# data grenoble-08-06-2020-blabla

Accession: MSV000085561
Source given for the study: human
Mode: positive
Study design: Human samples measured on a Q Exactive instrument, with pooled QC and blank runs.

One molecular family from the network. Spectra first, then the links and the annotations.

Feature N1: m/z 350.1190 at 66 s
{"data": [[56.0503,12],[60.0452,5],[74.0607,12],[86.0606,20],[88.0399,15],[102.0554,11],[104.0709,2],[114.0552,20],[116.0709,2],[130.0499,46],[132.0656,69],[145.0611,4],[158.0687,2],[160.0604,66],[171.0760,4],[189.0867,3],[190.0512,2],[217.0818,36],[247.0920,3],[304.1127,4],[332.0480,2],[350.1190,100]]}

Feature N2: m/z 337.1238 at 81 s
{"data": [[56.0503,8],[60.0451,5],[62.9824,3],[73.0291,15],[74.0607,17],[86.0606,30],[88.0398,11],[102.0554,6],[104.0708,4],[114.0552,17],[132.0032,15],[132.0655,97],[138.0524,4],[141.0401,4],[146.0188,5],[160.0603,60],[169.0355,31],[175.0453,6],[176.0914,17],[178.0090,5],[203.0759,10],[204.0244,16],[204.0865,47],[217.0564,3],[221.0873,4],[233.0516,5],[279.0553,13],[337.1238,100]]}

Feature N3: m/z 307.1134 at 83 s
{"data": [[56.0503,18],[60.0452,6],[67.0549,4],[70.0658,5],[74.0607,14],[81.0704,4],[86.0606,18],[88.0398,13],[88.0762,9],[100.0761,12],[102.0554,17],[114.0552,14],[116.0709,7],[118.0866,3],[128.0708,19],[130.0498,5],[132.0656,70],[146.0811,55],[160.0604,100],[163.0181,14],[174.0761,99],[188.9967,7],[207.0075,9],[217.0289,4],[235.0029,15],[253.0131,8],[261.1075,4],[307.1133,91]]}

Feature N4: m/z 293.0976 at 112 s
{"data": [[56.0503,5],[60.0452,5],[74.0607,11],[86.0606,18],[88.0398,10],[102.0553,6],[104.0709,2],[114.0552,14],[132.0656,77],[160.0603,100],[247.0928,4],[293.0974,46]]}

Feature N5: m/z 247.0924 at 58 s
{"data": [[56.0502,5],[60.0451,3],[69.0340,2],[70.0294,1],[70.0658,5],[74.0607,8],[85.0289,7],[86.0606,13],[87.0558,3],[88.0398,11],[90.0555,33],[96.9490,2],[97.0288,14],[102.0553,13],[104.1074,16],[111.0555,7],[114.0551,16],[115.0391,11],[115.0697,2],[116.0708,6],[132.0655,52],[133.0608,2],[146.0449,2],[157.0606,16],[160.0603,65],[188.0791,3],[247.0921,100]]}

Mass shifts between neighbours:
N1 = N4 +C2H3NO (57.0214)
N4 = N5 +CH2O2 (46.0052)
N2 = N4 +C2H4O (44.0262)
N1 = N3 +CHNO (43.0057)

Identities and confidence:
N4: [M+H]+, C10H16N2O8, O=C(O)CN(CCN(CC(=O)O)CC(=O)O)CC(=O)O, EDTA [level 2]
N1: C12H20N3O9+; most likely C12H19N3O9 as [M+H]+. No structure assigned.
N5: Composition C9H15N2O6+; not identified further.
N2: C12H21N2O9+; most likely C12H20N2O9 as [M+H]+. No structure assigned.
N3: C11H19N2O8+; most likely C11H18N2O8 as [M+H]+. No structure assigned.
